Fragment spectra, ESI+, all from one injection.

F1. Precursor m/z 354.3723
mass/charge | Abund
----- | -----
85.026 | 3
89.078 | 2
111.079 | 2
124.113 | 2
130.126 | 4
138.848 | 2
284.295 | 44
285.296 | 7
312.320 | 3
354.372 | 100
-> Likely formula C23H47NO ([M+H]+, ion C23H48NO+). Eluted at 9.9 min.
Candidates for C23H47NO [M+H]+, with the chance of each: 13% amylamine-C18:0, CCCCCCCCCCCCCCCCCC(=O)NCCCCC | 4% N-(3-methylbutyl)octadecanamide, CCCCCCCCCCCCCCCCCC(=O)NCCC(C)C | 83% none of these
Annotated peaks: 111.079 C7H11O+ | 124.113 C8H14N+ | 284.295 C18H38NO+ | 354.372 precursor

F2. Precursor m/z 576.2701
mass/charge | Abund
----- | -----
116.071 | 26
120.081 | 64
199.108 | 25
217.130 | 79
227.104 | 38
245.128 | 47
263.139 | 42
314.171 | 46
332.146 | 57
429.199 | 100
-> Likely formula C27H37N5O9 ([M+H]+, ion C27H38N5O9+). Eluted at 2.8 min.
Candidates for C27H37N5O9 [M+H]+, with the chance of each: 10% NC(Cc1ccccc1)C(=O)N1CCCC1C(=O)N1CCCC1C(=O)NC(CCC(=O)O)C(=O)NC(CO)C(=O)O (in silico) | 90% none of these
Annotated peaks: 116.071 C5H10NO2+ | 120.081 C8H10N+ | 199.108 C9H15N2O3+ | 217.130 C8H17N4O3+ | 227.104 C10H15N2O4+ | 245.128 C14H17N2O2+ | 263.139 C14H19N2O3+

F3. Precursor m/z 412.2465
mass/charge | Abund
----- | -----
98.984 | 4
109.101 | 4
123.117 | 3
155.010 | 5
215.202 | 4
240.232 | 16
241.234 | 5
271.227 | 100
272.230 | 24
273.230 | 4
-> Lipid: LPE 13:0 (C18H38NO7P, [M+H]+). Eluted at 5.6 min.
Annotated peaks: 109.101 C8H13+ | 155.010 C3H8O5P+ | 240.232 C15H30NO+ | 271.227 C16H31O3+

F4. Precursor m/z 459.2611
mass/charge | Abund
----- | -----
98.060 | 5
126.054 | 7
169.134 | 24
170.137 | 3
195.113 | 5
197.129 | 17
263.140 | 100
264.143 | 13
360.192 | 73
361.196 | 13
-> Likely formula C24H34N4O5 ([M+H]+, ion C24H35N4O5+). Likely class: Polypeptides. Eluted at 3.3 min.
Candidates for C24H34N4O5 [M+H]+, with the chance of each: 23% CC(C)C(N)C(=O)N1CCCC1C(=O)N1CCCC1C(=O)NC(Cc1ccccc1)C(=O)O (in silico) | 77% none of these
Annotated peaks: 98.060 C5H8NO+ | 126.054 C6H8NO2+ | 169.134 C9H17N2O+ | 195.113 C10H15N2O2+ | 197.129 C10H17N2O2+ | 263.140 C14H19N2O3+ | 360.192 C19H26N3O4+

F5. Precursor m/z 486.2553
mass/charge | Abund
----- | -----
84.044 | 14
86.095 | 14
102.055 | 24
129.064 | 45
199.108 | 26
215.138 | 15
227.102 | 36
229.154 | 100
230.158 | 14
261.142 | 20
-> Likely formula C21H35N5O8 ([M+H]+, ion C21H36N5O8+). Eluted at 2.1 min.
Annotated peaks: 84.044 C4H6NO+ | 86.095 C5H12N+ | 102.055 C4H8NO2+ | 199.108 C9H15N2O3+ | 227.102 C10H15N2O4+ | 229.154 C11H21N2O3+ | 261.142 C11H21N2O5+

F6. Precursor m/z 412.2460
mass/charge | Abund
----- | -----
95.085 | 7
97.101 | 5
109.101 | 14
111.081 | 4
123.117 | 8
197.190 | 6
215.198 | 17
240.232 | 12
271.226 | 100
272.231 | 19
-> [M+H]+ of LPE 13:0, C18H38NO7P (rule-based lipid annotation). The spectrum gives chain length, not branching or attachment site. Eluted at 5.5 min.
Annotated peaks: 95.085 C7H11+ | 97.101 C7H13+ | 109.101 C8H13+ | 111.081 C7H11O+ | 123.117 C9H15+ | 197.190 C13H25O+ | 215.198 C13H27O2+ | 240.232 C15H30NO+ | 271.226 C16H31O3+

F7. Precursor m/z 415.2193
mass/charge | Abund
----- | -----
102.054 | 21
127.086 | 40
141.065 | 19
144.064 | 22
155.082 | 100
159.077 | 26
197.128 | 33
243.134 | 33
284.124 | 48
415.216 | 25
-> Likely formula C18H30N4O7 ([M+H]+, ion C18H31N4O7+). Eluted at 2.0 min.
Candidates for C18H30N4O7 [M+H]+, with the chance of each: 6% CC(C)CC(NC(=O)C(CCC(=O)O)NC(=O)CNC(=O)C1CCCN1)C(=O)O (in silico) | 5% CCC(C)C(NC(=O)C(CCC(=O)O)NC(=O)CNC(=O)C1CCCN1)C(=O)O (in silico) | 89% none of these
Annotated peaks: 127.086 C6H11N2O+ | 141.065 C6H9N2O2+ | 155.082 C7H11N2O2+ | 159.077 C6H11N2O3+ | 197.128 C10H17N2O2+ | 243.134 C11H19N2O4+ | 284.124 C12H18N3O5+ | 415.216 precursor

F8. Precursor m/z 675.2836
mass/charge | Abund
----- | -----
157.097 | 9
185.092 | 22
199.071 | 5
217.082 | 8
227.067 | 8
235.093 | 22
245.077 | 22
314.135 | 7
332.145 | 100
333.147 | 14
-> The ion is C27H43N6O14+. Eluted at 2.0 min.
Annotated peaks: 157.097 C7H13N2O2+ | 185.092 C8H13N2O3+

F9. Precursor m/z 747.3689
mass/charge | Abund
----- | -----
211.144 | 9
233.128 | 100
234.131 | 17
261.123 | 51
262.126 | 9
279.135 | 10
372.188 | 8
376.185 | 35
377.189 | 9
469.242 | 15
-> Likely formula C39H50N6O9 ([M+H]+, ion C39H51N6O9+). Likely class: Polypeptides. Eluted at 4.3 min.
Annotated peaks: 211.144 C11H19N2O2+ | 233.128 C13H17N2O2+ | 261.123 C14H17N2O3+ | 372.188 C15H26N5O6+

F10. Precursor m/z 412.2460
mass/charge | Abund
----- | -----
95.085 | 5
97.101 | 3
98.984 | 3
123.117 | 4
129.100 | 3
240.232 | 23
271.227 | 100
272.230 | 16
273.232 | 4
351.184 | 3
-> lysophosphatidylethanolamine; LPE 13:0; C18H38NO7P; [M+H]+. Eluted at 5.6 min.
Annotated peaks: 95.085 C7H11+ | 240.232 C15H30NO+ | 271.227 C16H31O3+

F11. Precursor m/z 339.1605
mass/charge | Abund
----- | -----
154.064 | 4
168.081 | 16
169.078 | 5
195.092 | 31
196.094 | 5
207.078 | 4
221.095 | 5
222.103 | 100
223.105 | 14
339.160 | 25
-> Likely formula C22H18N4 ([M+H]+, ion C22H19N4+). Likely class: Indoles and derivatives. Eluted at 5.8 min.
Candidates for C22H18N4 [M+H]+, with the chance of each: 45% 2,5-bis(3-indolylmethyl)pyrazine, c1ccc2c(Cc3cnc(Cc4c[nH]c5ccccc45)cn3)c[nH]c2c1 | 55% none of these
Annotated peaks: 154.064 C11H8N+ | 168.081 C12H10N+ | 169.078 C11H9N2+ | 195.092 C13H11N2+ | 222.103 C14H12N3+ | 339.160 precursor

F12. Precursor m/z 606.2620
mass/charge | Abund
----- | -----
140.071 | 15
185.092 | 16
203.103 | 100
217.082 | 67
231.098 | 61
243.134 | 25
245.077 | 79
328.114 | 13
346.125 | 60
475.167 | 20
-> Likely formula C24H39N5O13 ([M+H]+, ion C24H40N5O13+). Likely class: Carboxylic acids and derivatives. Eluted at 2.6 min.
Candidates for C24H39N5O13 [M+H]+, with the chance of each: 6% CCC(C)C(NC(=O)C(CCC(=O)O)NC(=O)C(CC(=O)O)NC(=O)C(CCC(=O)O)NC(=O)C(N)C(C)O)C(=O)O (in silico) | 4% CC(C)CC(NC(=O)C(CCC(=O)O)NC(=O)C(CC(=O)O)NC(=O)C(CCC(=O)O)NC(=O)C(N)C(C)O)C(=O)O (in silico) | 90% none of these
Annotated peaks: 140.071 C7H10NO2+ | 185.092 C8H13N2O3+ | 203.103 C8H15N2O4+ | 217.082 C8H13N2O5+ | 231.098 C9H15N2O5+ | 243.134 C11H19N2O4+ | 245.077 C9H13N2O6+

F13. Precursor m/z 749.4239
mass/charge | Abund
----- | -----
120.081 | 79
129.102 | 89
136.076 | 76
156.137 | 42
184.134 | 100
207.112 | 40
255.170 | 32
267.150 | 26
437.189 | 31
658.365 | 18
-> Not annotated. Eluted at 6.0 min.

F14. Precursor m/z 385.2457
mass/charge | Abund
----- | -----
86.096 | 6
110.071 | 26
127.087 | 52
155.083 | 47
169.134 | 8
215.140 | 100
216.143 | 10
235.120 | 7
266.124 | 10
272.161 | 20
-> Likely formula C18H32N4O5 ([M+H]+, ion C18H33N4O5+). Likely class: Polypeptides. Eluted at 2.9 min.
Candidates for C18H32N4O5 [M+H]+, with the chance of each: 9% CC(C)CC(N)C(=O)NCC(=O)N1CCCC1C(=O)NC(C(=O)O)C(C)C (in silico) | 7% CCC(C)C(N)C(=O)NCC(=O)N1CCCC1C(=O)NC(C(=O)O)C(C)C (in silico) | 84% none of these
Annotated peaks: 86.096 C5H12N+ | 110.071 C5H8N3+ | 127.087 C6H11N2O+ | 155.083 C7H11N2O2+ | 169.134 C9H17N2O+ | 215.140 C10H19N2O3+ | 272.161 C12H22N3O4+

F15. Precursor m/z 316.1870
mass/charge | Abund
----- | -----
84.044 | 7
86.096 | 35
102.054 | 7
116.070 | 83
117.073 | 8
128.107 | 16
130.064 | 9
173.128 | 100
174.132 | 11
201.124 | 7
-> Likely formula C14H25N3O5 ([M+H]+, ion C14H26N3O5+). Likely class: Carboxylic acids and derivatives. Eluted at 2.3 min.
Candidates for C14H25N3O5 [M+H]+, with the chance of each: 13% Thr-Val-Pro, CC(C)C(NC(=O)C(N)C(C)O)C(=O)N1CCCC1C(=O)O | 8% Ser-Ile-Pro, CCC(C)C(NC(=O)C(N)CO)C(=O)N1CCCC1C(=O)O | 4% Ser-Leu-Pro, CC(C)CC(NC(=O)C(N)CO)C(=O)N1CCCC1C(=O)O | 75% none of these
Annotated peaks: 84.044 C4H6NO+ | 86.096 C5H12N+ | 102.054 C4H8NO2+ | 116.070 C5H10NO2+ | 128.107 C7H14NO+ | 130.064 C9H8N+ | 173.128 C8H17N2O2+ | 201.124 C9H17N2O3+

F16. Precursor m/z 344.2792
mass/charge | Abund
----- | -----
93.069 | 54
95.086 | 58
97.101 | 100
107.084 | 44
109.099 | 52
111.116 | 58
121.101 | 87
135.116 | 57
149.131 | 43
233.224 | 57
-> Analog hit: FA 17:1 amide of glycine | [M+H]+ | delta +18.0106 | +H2O. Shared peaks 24, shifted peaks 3. Ion formula C19H38NO4+. The scaffold is a hypothesis. Eluted at 7.2 min.
Annotated peaks: 93.069 C7H9+ | 95.086 C7H11+ | 97.101 C7H13+ | 107.084 C8H11+ | 111.116 C8H15+ | 121.101 C9H13+ | 135.116 C10H15+ | 149.131 C11H17+ | 233.224 C17H29+

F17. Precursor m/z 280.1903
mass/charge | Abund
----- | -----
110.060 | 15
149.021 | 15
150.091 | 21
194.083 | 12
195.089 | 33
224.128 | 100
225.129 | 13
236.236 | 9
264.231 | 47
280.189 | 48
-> The ion is C16H26NO3+. Eluted at 6.6 min.
Annotated peaks: 110.060 C6H8NO+ | 150.091 C9H12NO+ | 194.083 C10H12NO3+ | 224.128 C12H18NO3+ | 280.189 precursor

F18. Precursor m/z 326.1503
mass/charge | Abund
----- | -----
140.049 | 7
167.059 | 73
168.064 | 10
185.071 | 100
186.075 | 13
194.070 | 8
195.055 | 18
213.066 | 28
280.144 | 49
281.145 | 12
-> Likely formula C18H19N3O3 ([M+H]+, ion C18H20N3O3+). Eluted at 6.1 min.
Candidates for C18H19N3O3 [M+H]+, with the chance of each: 12% CCC(C)C(NC(=O)c1cc2c(cn1)[nH]c1ccccc12)C(=O)O | 9% CCC(C)C(NC(=O)c1nccc2c1[nH]c1ccccc12)C(=O)O (in silico) | 5% CC(C)CC(NC(=O)c1cc2c(cn1)[nH]c1ccccc12)C(=O)O | 74% none of these
Annotated peaks: 140.049 C10H6N+ | 167.059 C11H7N2+ | 185.071 C11H9N2O+ | 194.070 C12H8N3+ | 195.055 C12H7N2O+ | 213.066 C12H9N2O2+ | 280.144 C17H18N3O+

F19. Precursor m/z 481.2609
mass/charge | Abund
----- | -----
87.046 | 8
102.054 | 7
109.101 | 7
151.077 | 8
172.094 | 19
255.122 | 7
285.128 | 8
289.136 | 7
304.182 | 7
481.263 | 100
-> C24H38FN4O3S+ fits the precursor and fragments; [M+H]+ of C24H37FN4O3S. Structure not assigned. Eluted at 6.2 min.
Annotated peaks: 109.101 C8H13+ | 481.263 precursor

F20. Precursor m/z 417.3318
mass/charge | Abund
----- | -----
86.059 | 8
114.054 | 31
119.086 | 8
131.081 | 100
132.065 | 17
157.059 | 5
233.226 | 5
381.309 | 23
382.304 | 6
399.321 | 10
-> Likely formula C22H44N2O5 ([M+H]+, ion C22H45N2O5+). Likely class: Carboxylic acids and derivatives. Eluted at 5.9 min.
Annotated peaks: 86.059 C4H8NO+ | 114.054 C5H8NO2+ | 119.086 C9H11+ | 131.081 C5H11N2O2+ | 132.065 C5H10NO3+ | 381.309 C22H41N2O3+ | 399.321 C22H43N2O4+

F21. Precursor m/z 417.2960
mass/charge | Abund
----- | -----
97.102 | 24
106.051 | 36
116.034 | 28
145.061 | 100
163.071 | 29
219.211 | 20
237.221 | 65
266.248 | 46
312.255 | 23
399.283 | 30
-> Likely formula C21H40N2O6 ([M+H]+, ion C21H41N2O6+). Likely class: Carboxylic acids and derivatives. Eluted at 6.4 min.
Candidates for C21H40N2O6 [M+H]+, with the chance of each: 18% CCCCCCCCCCCCCC(O)CC(=O)NCC(=O)NC(CO)C(=O)O (in silico) | 4% CC(C)CCCCCCCCCCC(O)CC(=O)NCC(=O)NC(CO)C(=O)O (in silico) | 78% none of these
Annotated peaks: 97.102 C7H13+ | 106.051 C3H8NO3+ | 116.034 C4H6NO3+ | 145.061 C5H9N2O3+ | 163.071 C5H11N2O4+ | 219.211 C16H27+ | 237.221 C16H29O+ | 266.248 C17H32NO+ | 312.255 C18H34NO3+ | 399.283 C21H39N2O5+

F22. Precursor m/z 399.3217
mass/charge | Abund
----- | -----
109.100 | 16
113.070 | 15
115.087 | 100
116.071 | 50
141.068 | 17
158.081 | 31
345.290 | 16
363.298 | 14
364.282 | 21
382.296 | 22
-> Likely formula C22H42N2O4 ([M+H]+, ion C22H43N2O4+). Likely class: Carboxylic acids and derivatives. Eluted at 5.6 min.
Annotated peaks: 109.100 C8H13+ | 113.070 C5H9N2O+ | 115.087 C5H11N2O+ | 116.071 C5H10NO2+ | 158.081 C7H12NO3+ | 345.290 C22H37N2O+ | 363.298 C22H39N2O2+ | 364.282 C22H38NO3+ | 382.296 C22H40NO4+

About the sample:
Source given for the study: environmental samples
MS platform: maXis
Study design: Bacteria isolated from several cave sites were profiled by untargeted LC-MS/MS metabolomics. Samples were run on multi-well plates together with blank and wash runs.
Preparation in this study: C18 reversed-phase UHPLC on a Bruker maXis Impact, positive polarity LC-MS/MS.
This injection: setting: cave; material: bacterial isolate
Project: Cave Bacteria Metabolic Profiling
Keywords: Cave Bacteria
Accession: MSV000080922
